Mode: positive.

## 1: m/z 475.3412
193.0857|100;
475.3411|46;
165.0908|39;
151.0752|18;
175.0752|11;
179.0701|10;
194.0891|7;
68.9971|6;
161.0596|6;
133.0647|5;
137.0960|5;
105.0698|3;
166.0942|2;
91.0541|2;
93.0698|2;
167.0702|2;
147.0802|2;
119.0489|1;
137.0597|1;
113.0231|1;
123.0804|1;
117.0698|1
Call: Ion formula C29H47O5+; adduct and structure open. Confidence 0.95. Eluted at 9.5 min.
Peak formulas, by exact mass: m/z 68.9971 C3HO2+ | m/z 133.0647 C9H9O+ | m/z 137.0960 C9H13O+ | m/z 151.0752 C9H11O2+ | m/z 161.0596 C10H9O2+ | m/z 165.0908 C10H13O2+ | m/z 175.0752 C11H11O2+ | m/z 179.0701 C10H11O3+ | m/z 193.0857 C11H13O3+ | m/z 475.3411 C29H47O5+ precursor

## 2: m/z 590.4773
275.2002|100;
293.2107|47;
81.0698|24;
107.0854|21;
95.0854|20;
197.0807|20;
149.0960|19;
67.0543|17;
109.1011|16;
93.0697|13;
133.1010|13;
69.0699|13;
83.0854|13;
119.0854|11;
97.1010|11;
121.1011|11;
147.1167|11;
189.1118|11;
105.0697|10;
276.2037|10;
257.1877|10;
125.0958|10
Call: Tentative composition C36H64NO5+. This ion alone may not settle the call. Confidence 0.62. Eluted at 9.6 min.
Peak formulas, by exact mass: m/z 67.0543 C5H7+ | m/z 69.0699 C5H9+ | m/z 81.0698 C6H9+ | m/z 83.0854 C6H11+ | m/z 93.0697 C7H9+ | m/z 95.0854 C7H11+ | m/z 97.1010 C7H13+ | m/z 105.0697 C8H9+ | m/z 107.0854 C8H11+ | m/z 109.1011 C8H13+ | m/z 119.0854 C9H11+ | m/z 125.0958 C8H13O+ | m/z 133.1010 C10H13+ | m/z 147.1167 C11H15+ | m/z 149.0960 C10H13O+ | m/z 189.1118 C9H17O4+ | m/z 197.0807 C10H13O4+ | m/z 275.2002 C18H27O2+ | m/z 293.2107 C18H29O3+

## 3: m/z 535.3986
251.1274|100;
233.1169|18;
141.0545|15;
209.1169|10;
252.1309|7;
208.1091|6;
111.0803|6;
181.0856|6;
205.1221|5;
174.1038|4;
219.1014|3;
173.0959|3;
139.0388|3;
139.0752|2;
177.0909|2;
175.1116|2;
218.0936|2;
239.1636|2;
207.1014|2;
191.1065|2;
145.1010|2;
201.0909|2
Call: Tentative composition C32H55O6+. Confidence 0.76. Eluted at 9.6 min.
Peak formulas, by exact mass: m/z 111.0803 C7H11O+ | m/z 141.0545 C7H9O3+ | m/z 181.0856 C10H13O3+ | m/z 205.1221 C13H17O2+ | m/z 209.1169 C12H17O3+ | m/z 233.1169 C14H17O3+ | m/z 251.1274 C14H19O4+

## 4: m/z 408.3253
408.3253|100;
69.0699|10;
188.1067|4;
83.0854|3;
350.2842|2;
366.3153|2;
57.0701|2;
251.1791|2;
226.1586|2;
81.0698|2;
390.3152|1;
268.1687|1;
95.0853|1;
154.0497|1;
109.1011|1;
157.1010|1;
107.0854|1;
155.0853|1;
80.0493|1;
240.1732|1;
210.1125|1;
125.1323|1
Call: Tentative composition C28H42NO+. Confidence 0.77. Eluted at 9.7 min.
Peak formulas, by exact mass: m/z 57.0701 C4H9+ | m/z 69.0699 C5H9+ | m/z 80.0493 C5H6N+ | m/z 81.0698 C6H9+ | m/z 83.0854 C6H11+ | m/z 95.0853 C7H11+ | m/z 107.0854 C8H11+ | m/z 109.1011 C8H13+ | m/z 125.1323 C9H17+ | m/z 155.0853 C12H11+ | m/z 157.1010 C12H13+ | m/z 188.1067 C12H14NO+ | m/z 226.1586 C16H20N+ (C12H22O lost) | m/z 251.1791 C19H23+ (C9H19NO lost) | m/z 268.1687 C18H22NO+ (C10H20 lost) | m/z 350.2842 C25H36N+ (C3H6O lost) | m/z 366.3153 C26H40N+ (C2H2O lost) | m/z 390.3152 C28H40N+ (H2O lost) | m/z 408.3253 C28H42NO+ precursor

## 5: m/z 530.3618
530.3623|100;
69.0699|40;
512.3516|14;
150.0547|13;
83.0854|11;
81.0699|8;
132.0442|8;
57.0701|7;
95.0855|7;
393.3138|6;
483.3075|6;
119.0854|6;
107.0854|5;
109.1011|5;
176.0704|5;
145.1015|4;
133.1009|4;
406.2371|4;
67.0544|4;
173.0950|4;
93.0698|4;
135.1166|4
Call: The ion is best explained as C35H48NO3+. Eluted at 9.8 min.
Peak formulas, by exact mass: m/z 57.0701 C4H9+ | m/z 67.0544 C5H7+ | m/z 69.0699 C5H9+ | m/z 81.0699 C6H9+ | m/z 83.0854 C6H11+ | m/z 93.0698 C7H9+ | m/z 95.0855 C7H11+ | m/z 107.0854 C8H11+ | m/z 109.1011 C8H13+ | m/z 119.0854 C9H11+ | m/z 132.0442 C8H6NO+ | m/z 133.1009 C10H13+ | m/z 135.1166 C10H15+ | m/z 145.1015 C11H13+ | m/z 150.0547 C8H8NO2+ | m/z 173.0950 C12H13O+ | m/z 176.0704 C10H10NO2+ | m/z 393.3138 C28H41O+ (C7H7NO2 lost) | m/z 406.2371 C26H32NO3+ (C9H16 lost) | m/z 512.3516 C35H46NO2+ (H2O lost) | m/z 530.3623 C35H48NO3+ precursor

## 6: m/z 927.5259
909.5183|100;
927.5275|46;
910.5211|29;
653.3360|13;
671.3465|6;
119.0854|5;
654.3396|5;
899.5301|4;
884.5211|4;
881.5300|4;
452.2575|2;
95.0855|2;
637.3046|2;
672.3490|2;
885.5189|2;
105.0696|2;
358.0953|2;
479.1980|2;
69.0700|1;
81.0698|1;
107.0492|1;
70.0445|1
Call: No confident match or formula. Eluted at 9.9 min.

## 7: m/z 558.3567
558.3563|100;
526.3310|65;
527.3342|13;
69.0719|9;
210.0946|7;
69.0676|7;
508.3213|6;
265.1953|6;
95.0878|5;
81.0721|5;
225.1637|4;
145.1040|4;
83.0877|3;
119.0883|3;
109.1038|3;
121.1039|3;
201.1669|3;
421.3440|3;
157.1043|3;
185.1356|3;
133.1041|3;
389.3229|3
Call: No confident match or formula. Eluted at 9.9 min.

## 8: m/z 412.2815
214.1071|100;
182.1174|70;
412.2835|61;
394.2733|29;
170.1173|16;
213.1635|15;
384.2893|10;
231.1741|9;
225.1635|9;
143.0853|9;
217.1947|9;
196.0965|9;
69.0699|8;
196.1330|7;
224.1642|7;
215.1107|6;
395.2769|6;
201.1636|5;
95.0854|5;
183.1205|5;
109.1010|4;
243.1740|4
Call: The ion is best explained as C19H43NO6P+. Eluted at 9.9 min.
Peak formulas, by exact mass: m/z 69.0699 C5H9+ | m/z 95.0854 C7H11+ | m/z 109.1010 C8H13+ | m/z 143.0853 C11H11+ | m/z 170.1173 C9H16NO2+ | m/z 182.1174 C10H16NO2+ | m/z 196.0965 C10H14NO3+ | m/z 196.1330 C11H18NO2+ | m/z 201.1636 C15H21+ | m/z 213.1635 C16H21+ (C3H22NO6P lost) | m/z 217.1947 C16H25+ (C3H18NO6P lost) | m/z 224.1642 C13H22NO2+ (C6H21O4P lost) | m/z 225.1635 C17H21+ (C2H22NO6P lost) | m/z 231.1741 C16H23O+ (C3H20NO5P lost) | m/z 412.2835 C19H43NO6P+ precursor

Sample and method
Organism or sample type: Alternaria
Acquired on: Q Exactive
Time: 3 weeks
Method: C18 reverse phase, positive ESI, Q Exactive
Material: fungal culture extract
Extract: ethyl acetate
Project: Chemical and Genetic Fungal Diversity
MassIVE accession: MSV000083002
